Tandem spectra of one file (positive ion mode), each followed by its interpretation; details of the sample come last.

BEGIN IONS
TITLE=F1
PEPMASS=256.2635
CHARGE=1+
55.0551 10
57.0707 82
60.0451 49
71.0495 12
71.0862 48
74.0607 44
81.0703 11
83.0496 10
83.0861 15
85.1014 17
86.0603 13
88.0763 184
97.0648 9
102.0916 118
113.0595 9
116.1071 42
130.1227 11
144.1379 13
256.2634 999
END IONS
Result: Neutral formula C16H33NO ([M+H]+); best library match Palmitamide, SMILES CCCCCCCCCCCCCCCC(N)=O. The spectrum does not place double bonds or branches. Class: Fatty Acyls. It comes off at 4.1 min.
Assigned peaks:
  55.0551 C4H7+
  57.0707 C4H9+
  71.0495 C4H7O+
  71.0862 C5H11+
  74.0607 C3H8NO+
  81.0703 C6H9+
  83.0861 C6H11+
  85.1014 C6H13+
  86.0603 C4H8NO+
  88.0763 C4H10NO+
  97.0648 C6H9O+
  102.0916 C5H12NO+
  116.1071 C6H14NO+
  130.1227 C7H16NO+
  256.2634 C16H34NO+ precursor

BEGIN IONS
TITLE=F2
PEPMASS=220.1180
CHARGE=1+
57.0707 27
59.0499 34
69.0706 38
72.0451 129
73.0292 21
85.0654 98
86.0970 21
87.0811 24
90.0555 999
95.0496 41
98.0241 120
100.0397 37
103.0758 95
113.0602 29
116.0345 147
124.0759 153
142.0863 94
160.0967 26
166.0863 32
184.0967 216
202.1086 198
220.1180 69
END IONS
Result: [M+H]+ of pantothenic acid (C9H17NO5); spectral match. CC(C)(CO)C(O)C(=O)NCCC(=O)O Isomers are not excluded. (Organooxygen compounds). It comes off at 0.4 min.
Assigned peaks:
  57.0707 C4H9+
  59.0499 C3H7O+
  69.0706 C5H9+
  72.0451 C3H6NO+
  73.0292 C3H5O2+
  85.0654 C5H9O+
  86.0970 C5H12N+
  87.0811 C5H11O+
  90.0555 C3H8NO2+
  95.0496 C6H7O+
  98.0241 C4H4NO2+
  100.0397 C4H6NO2+
  103.0758 C5H11O2+ (piece *C(O)C(C)(C)CO)
  113.0602 C6H9O2+
  116.0345 C4H6NO3+ (piece *C(=O)NCCC(=O)O)
  124.0759 C7H10NO+ loss of C2H8O4
  142.0863 C7H12NO2+ loss of C2H6O3
  160.0967 C7H14NO3+ (piece *CNC(=O)C(O)C(C)(C)CO)
  166.0863 C9H12NO2+ loss of 3 H2O
  184.0967 C9H14NO3+ loss of 2 H2O
  202.1086 C9H16NO4+ loss of H2O
  220.1180 C9H18NO5+ precursor

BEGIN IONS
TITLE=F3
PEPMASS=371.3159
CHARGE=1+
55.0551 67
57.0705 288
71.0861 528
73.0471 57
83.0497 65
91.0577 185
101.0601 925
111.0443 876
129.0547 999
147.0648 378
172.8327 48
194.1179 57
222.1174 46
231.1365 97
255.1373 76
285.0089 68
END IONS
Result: Di(2-ethylhexyl) adipate, C22H42O4, [M+H]+, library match (level 2). SMILES CCCCC(CC)COC(=O)CCCCC(=O)OCC(CC)CCCC. Compound class: Lipids and lipid-like molecules > Fatty Acyls. It comes off at 4.0 min.
Assigned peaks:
  55.0551 C4H7+
  57.0705 C4H9+ (piece *CCCC)
  71.0861 C5H11+
  83.0497 C5H7O+
  101.0601 C5H9O2+
  111.0443 C6H7O2+
  129.0547 C6H9O3+
  147.0648 C6H11O4+

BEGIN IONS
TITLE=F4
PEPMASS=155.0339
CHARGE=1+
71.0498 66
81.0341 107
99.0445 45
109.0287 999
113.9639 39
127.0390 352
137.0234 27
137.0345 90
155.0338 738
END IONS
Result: [M+H]+, C7H6O4, O=Cc1ccc(O)c(O)c1O, 2,3,4-Trihydroxybenzaldehyde [level 2] No standard was run, so an isomer is possible. Class: Benzenoids > Phenols. It comes off at 0.7 min.
Assigned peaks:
  81.0341 C5H5O+ loss of C2H2O3
  109.0287 C6H5O2+ loss of CH2O2
  127.0390 C6H7O3+ loss of CO
  155.0338 C7H7O4+ precursor

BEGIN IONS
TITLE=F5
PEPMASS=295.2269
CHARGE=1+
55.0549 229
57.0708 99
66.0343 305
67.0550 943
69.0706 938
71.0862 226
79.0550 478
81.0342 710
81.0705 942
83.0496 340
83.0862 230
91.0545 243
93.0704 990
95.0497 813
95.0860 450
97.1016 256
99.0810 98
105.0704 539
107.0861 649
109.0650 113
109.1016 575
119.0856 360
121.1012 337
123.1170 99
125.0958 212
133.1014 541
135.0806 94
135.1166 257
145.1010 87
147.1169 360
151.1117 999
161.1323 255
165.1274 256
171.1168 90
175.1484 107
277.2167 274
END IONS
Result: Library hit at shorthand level: FA 18:3;O | C18H30O3 | [M+H]+. Compound class: fatty acid. It comes off at 3.6 min.
Assigned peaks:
  55.0549 C4H7+
  57.0708 C4H9+
  67.0550 C5H7+
  69.0706 C5H9+
  71.0862 C5H11+
  79.0550 C6H7+
  81.0342 C5H5O+
  81.0705 C6H9+
  83.0496 C5H7O+
  83.0862 C6H11+
  91.0545 C7H7+
  93.0704 C7H9+
  95.0497 C6H7O+
  95.0860 C7H11+
  97.1016 C7H13+
  99.0810 C6H11O+
  105.0704 C8H9+
  107.0861 C8H11+
  109.0650 C7H9O+
  109.1016 C8H13+
  119.0856 C9H11+
  121.1012 C9H13+
  123.1170 C9H15+
  125.0958 C8H13O+
  133.1014 C10H13+
  135.0806 C9H11O+
  135.1166 C10H15+
  147.1169 C11H15+
  151.1117 C10H15O+
  161.1323 C12H17+
  165.1274 C11H17O+
  175.1484 C13H19+
  277.2167 C18H29O2+ loss of H2O

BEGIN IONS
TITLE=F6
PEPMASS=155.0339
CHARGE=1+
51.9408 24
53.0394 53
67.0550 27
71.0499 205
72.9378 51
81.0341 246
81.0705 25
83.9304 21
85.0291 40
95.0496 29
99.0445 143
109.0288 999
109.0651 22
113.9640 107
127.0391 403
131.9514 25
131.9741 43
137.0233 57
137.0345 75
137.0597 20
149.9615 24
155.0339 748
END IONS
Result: Level 3: C7H6O4 | [M+H]+ | patulin or isomer | O=C1C=C2C(=CCOC2O)O1 The spectrum does not separate it from 2,3,4-Trihydroxybenzaldehyde (O=Cc1ccc(O)c(O)c1O). (Organoheterocyclic compounds / Pyrans). It comes off at 0.7 min.
Assigned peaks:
  53.0394 C4H5+
  67.0550 C5H7+ loss of C2O4
  71.0499 C4H7O+ loss of C3O3
  81.0341 C5H5O+ loss of C2H2O3
  85.0291 C4H5O2+ loss of C3H2O2
  99.0445 C5H7O2+ loss of C2O2
  109.0288 C6H5O2+ loss of CH2O2
  127.0391 C6H7O3+ loss of CO
  137.0233 C7H5O3+ loss of H2O
  155.0339 C7H7O4+ precursor

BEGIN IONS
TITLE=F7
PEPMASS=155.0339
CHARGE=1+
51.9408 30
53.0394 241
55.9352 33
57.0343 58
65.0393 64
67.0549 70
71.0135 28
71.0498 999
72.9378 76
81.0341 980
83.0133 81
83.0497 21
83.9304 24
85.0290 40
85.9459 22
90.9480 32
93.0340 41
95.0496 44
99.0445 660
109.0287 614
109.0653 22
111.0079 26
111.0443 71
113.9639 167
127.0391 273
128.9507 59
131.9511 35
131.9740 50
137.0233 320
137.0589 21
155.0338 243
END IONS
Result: Neutral formula C7H6O4 ([M+H]+); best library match patulin, SMILES C1(=O)C=C2C(=CCOC2O)O1. (Organoheterocyclic compounds > Pyrans). It comes off at 0.5 min.
Assigned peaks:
  53.0394 C4H5+
  57.0343 C3H5O+ loss of C4H2O3
  65.0393 C5H5+ loss of C2H2O4
  67.0549 C5H7+ loss of C2O4
  71.0135 C3H3O2+ loss of C4H4O2
  71.0498 C4H7O+ loss of C3O3
  81.0341 C5H5O+ loss of C2H2O3
  83.0133 C4H3O2+ loss of C3H4O2
  83.0497 C5H7O+ loss of C2O3
  85.0290 C4H5O2+ loss of C3H2O2
  93.0340 C6H5O+ loss of CH2O3
  99.0445 C5H7O2+ loss of C2O2
  109.0287 C6H5O2+ loss of CH2O2
  111.0079 C5H3O3+ loss of C2H4O
  127.0391 C6H7O3+ loss of CO
  137.0233 C7H5O3+ loss of H2O
  155.0338 C7H7O4+ precursor

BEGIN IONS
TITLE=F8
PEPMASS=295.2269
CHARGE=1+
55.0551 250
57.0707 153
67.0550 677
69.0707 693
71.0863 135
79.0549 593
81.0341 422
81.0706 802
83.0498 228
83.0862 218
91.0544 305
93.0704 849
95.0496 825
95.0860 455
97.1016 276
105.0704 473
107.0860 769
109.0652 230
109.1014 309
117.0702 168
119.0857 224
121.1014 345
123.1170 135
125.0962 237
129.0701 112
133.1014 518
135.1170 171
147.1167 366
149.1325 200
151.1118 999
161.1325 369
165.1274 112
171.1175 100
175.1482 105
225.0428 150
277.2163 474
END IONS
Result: [M+H]+ of FA 18:3;O, C18H30O3; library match, given at the level the spectrum supports. (fatty acid). It comes off at 3.7 min.
Assigned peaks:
  55.0551 C4H7+
  57.0707 C4H9+
  67.0550 C5H7+
  69.0707 C5H9+
  71.0863 C5H11+
  79.0549 C6H7+
  81.0341 C5H5O+
  81.0706 C6H9+
  83.0498 C5H7O+
  83.0862 C6H11+
  91.0544 C7H7+
  93.0704 C7H9+
  95.0496 C6H7O+
  95.0860 C7H11+
  97.1016 C7H13+
  105.0704 C8H9+
  107.0860 C8H11+
  109.0652 C7H9O+
  109.1014 C8H13+
  117.0702 C9H9+
  119.0857 C9H11+
  121.1014 C9H13+
  123.1170 C9H15+
  125.0962 C8H13O+
  133.1014 C10H13+
  135.1170 C10H15+
  147.1167 C11H15+
  149.1325 C11H17+
  151.1118 C10H15O+
  161.1325 C12H17+
  165.1274 C11H17O+
  175.1482 C13H19+

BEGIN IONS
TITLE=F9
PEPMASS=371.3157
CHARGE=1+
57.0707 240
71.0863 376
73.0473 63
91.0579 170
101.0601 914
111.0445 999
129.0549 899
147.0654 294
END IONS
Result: Di(2-ethylhexyl) adipate, C22H42O4, [M+H]+, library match (level 2). SMILES CCCCC(CC)COC(=O)CCCCC(=O)OCC(CC)CCCC. Class: Lipids and lipid-like molecules > Fatty Acyls. It comes off at 4.3 min.
Assigned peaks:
  57.0707 C4H9+ (piece *CCCC)
  71.0863 C5H11+
  101.0601 C5H9O2+
  111.0445 C6H7O2+
  129.0549 C6H9O3+
  147.0654 C6H11O4+

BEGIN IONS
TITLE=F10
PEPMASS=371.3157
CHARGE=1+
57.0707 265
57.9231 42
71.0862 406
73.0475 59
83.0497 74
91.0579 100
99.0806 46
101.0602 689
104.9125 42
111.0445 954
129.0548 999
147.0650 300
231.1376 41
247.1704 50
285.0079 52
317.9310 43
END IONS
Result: Neutral formula C22H42O4 ([M+H]+); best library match Di(2-ethylhexyl) adipate, SMILES CCCCC(CC)COC(=O)CCCCC(=O)OCC(CC)CCCC. Class: Lipids and lipid-like molecules > Fatty Acyls. It comes off at 4.1 min.
Assigned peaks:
  57.0707 C4H9+ (piece *CCCC)
  71.0862 C5H11+
  83.0497 C5H7O+
  101.0602 C5H9O2+
  111.0445 C6H7O2+
  129.0548 C6H9O3+
  147.0650 C6H11O4+

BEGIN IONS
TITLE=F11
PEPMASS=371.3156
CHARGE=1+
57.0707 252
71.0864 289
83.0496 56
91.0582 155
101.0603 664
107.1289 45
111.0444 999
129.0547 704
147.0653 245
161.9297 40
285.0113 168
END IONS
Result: Di(2-ethylhexyl) adipate, C22H42O4, [M+H]+, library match (level 2). SMILES CCCCC(CC)COC(=O)CCCCC(=O)OCC(CC)CCCC A positional isomer or stereoisomer could give the same spectrum. Belongs to Lipids and lipid-like molecules / Fatty Acyls. It comes off at 4.3 min.
Assigned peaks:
  57.0707 C4H9+ (piece *CCCC)
  71.0864 C5H11+
  83.0496 C5H7O+
  101.0603 C5H9O2+
  111.0444 C6H7O2+
  129.0547 C6H9O3+
  147.0653 C6H11O4+

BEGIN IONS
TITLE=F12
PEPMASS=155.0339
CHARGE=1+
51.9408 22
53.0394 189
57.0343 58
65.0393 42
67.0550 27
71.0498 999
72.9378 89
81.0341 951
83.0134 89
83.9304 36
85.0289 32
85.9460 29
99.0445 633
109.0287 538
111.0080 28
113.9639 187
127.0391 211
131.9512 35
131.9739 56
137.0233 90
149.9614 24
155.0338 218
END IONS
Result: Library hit: patulin; C7H6O4; [M+H]+; O=C1C=C2C(=CCOC2O)O1. (Organoheterocyclic compounds / Pyrans). It comes off at 0.4 min.
Assigned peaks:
  53.0394 C4H5+
  57.0343 C3H5O+ loss of C4H2O3
  65.0393 C5H5+ loss of C2H2O4
  67.0550 C5H7+ loss of C2O4
  71.0498 C4H7O+ loss of C3O3
  81.0341 C5H5O+ loss of C2H2O3
  83.0134 C4H3O2+ loss of C3H4O2
  85.0289 C4H5O2+ loss of C3H2O2
  99.0445 C5H7O2+ loss of C2O2
  109.0287 C6H5O2+ loss of CH2O2
  111.0080 C5H3O3+ loss of C2H4O
  127.0391 C6H7O3+ loss of CO
  137.0233 C7H5O3+ loss of H2O
  155.0338 C7H7O4+ precursor

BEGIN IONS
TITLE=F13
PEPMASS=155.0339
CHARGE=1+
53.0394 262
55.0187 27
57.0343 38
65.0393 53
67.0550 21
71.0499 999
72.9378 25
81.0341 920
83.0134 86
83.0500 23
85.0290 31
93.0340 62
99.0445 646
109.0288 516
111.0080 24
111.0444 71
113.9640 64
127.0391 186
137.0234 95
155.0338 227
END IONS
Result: [M+H]+, C7H6O4, O=C1C=C2C(=CCOC2O)O1, patulin [level 2] A positional isomer or stereoisomer could give the same spectrum. Class: Organoheterocyclic compounds > Pyrans. It comes off at 0.4 min.
Assigned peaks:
  53.0394 C4H5+
  55.0187 C3H3O+
  57.0343 C3H5O+ loss of C4H2O3
  65.0393 C5H5+ loss of C2H2O4
  67.0550 C5H7+ loss of C2O4
  71.0499 C4H7O+ loss of C3O3
  81.0341 C5H5O+ loss of C2H2O3
  83.0134 C4H3O2+ loss of C3H4O2
  83.0500 C5H7O+ loss of C2O3
  85.0290 C4H5O2+ loss of C3H2O2
  93.0340 C6H5O+ loss of CH2O3
  99.0445 C5H7O2+ loss of C2O2
  109.0288 C6H5O2+ loss of CH2O2
  111.0080 C5H3O3+ loss of C2H4O
  127.0391 C6H7O3+ loss of CO
  137.0234 C7H5O3+ loss of H2O
  155.0338 C7H7O4+ precursor

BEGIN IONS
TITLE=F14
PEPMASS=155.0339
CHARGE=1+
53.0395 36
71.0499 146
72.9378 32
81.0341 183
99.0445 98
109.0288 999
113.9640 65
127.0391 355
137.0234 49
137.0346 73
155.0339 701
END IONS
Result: C7H6O4, [M+H]+: 2,3,4-Trihydroxybenzaldehyde or an isomer (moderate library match). Oc1c(O)ccc(C=O)c1O. Class: Benzenoids > Phenols. It comes off at 0.6 min.
Assigned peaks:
  53.0395 C4H5+
  81.0341 C5H5O+ loss of C2H2O3
  109.0288 C6H5O2+ loss of CH2O2
  127.0391 C6H7O3+ loss of CO
  155.0339 C7H7O4+ precursor

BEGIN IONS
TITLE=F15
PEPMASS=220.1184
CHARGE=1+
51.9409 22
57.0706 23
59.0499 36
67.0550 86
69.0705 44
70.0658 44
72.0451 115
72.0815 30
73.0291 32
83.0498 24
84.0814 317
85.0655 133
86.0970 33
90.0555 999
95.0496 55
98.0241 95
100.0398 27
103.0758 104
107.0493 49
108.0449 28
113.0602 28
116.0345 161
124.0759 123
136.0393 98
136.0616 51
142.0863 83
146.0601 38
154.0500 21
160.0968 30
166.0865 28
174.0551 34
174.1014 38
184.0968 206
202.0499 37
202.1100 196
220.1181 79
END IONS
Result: Formula C9H17NO5, ion [M+H]+. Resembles pantothenic acid (CC(C)(CO)C(O)C(=O)NCCC(=O)O) but not peak for peak; possibly an isomer. Class: Organooxygen compounds. It comes off at 0.6 min.
Assigned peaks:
  57.0706 C4H9+
  59.0499 C3H7O+
  67.0550 C5H7+
  69.0705 C5H9+
  72.0451 C3H6NO+
  73.0291 C3H5O2+
  85.0655 C5H9O+
  86.0970 C5H12N+
  90.0555 C3H8NO2+
  95.0496 C6H7O+
  98.0241 C4H4NO2+
  100.0398 C4H6NO2+
  103.0758 C5H11O2+
  113.0602 C6H9O2+
  116.0345 C4H6NO3+
  124.0759 C7H10NO+ loss of C2H8O4
  142.0863 C7H12NO2+ loss of C2H6O3
  160.0968 C7H14NO3+ loss of C2H4O2
  166.0865 C9H12NO2+ loss of 3 H2O
  184.0968 C9H14NO3+ loss of 2 H2O
  220.1181 C9H18NO5+ precursor

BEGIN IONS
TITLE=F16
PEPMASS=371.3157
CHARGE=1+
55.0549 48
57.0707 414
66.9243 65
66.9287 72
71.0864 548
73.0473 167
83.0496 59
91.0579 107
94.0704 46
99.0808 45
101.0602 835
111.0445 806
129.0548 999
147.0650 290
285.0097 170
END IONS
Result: Putatively Di(2-ethylhexyl) adipate (C22H42O4, [M+H]+): CCCCC(CC)COC(=O)CCCCC(=O)OCC(CC)CCCC No standard was run, so an isomer is possible. Compound class: Lipids and lipid-like molecules / Fatty Acyls. It comes off at 4.2 min.
Assigned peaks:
  55.0549 C4H7+
  57.0707 C4H9+ (piece *CCCC)
  71.0864 C5H11+
  83.0496 C5H7O+
  101.0602 C5H9O2+
  111.0445 C6H7O2+
  129.0548 C6H9O3+
  147.0650 C6H11O4+

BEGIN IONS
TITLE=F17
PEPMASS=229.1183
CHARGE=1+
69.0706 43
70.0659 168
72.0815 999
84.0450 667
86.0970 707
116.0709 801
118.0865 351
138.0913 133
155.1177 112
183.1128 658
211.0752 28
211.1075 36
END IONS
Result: C10H16N2O4, seen as [M+H]+. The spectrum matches Pyroglutamylvaline, CC(C)C(NC(=O)C1CCC(=O)N1)C(=O)O (MSI level 2). Stereochemistry is not determined. (Organic acids and derivatives / Carboxylic acids and derivatives). It comes off at 0.6 min.
Assigned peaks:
  69.0706 C5H9+
  70.0659 C4H8N+ pyrrolinium (proline/pyrrolidine immonium)
  72.0815 C4H10N+ valine immonium
  84.0450 C4H6NO+ (piece *C1CCC(=O)N1)
  86.0970 C5H12N+
  116.0709 C5H10NO2+
  118.0865 C5H12NO2+
  138.0913 C8H12NO+ loss of C2H5NO3
  155.1177 C8H15N2O+ loss of C2H2O3
  183.1128 C9H15N2O2+ loss of CH2O2

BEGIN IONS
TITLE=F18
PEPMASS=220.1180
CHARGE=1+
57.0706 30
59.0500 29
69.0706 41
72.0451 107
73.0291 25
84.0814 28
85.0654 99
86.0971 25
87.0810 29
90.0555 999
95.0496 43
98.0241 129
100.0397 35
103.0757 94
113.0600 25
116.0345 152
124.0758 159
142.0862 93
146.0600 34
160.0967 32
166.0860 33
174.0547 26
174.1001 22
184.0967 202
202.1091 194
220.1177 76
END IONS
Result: [M+H]+ of pantothenic acid (C9H17NO5); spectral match. CC(C)(CO)C(O)C(=O)NCCC(=O)O. Belongs to Organooxygen compounds. It comes off at 0.4 min.
Assigned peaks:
  57.0706 C4H9+
  59.0500 C3H7O+
  69.0706 C5H9+
  72.0451 C3H6NO+
  73.0291 C3H5O2+
  85.0654 C5H9O+
  86.0971 C5H12N+
  87.0810 C5H11O+
  90.0555 C3H8NO2+
  95.0496 C6H7O+
  98.0241 C4H4NO2+
  100.0397 C4H6NO2+
  103.0757 C5H11O2+ (piece *C(O)C(C)(C)CO)
  113.0600 C6H9O2+
  116.0345 C4H6NO3+ (piece *C(=O)NCCC(=O)O)
  124.0758 C7H10NO+ loss of C2H8O4
  142.0862 C7H12NO2+ loss of C2H6O3
  160.0967 C7H14NO3+ (piece *CNC(=O)C(O)C(C)(C)CO)
  166.0860 C9H12NO2+ loss of 3 H2O
  184.0967 C9H14NO3+ loss of 2 H2O
  202.1091 C9H16NO4+ loss of H2O
  220.1177 C9H18NO5+ precursor

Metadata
Organism: Penicillium sp.
MS platform: Q-Exactive Plus
Preparation in this study: Q-Exactive Plus, data-dependent MS2, positive mode.
Sample: medium: potato dextrose broth, SPE-depleted; method: Q-Exactive Plus, ddMS2, positive mode
Dataset: Penicillium sp SPE DepletedMedia
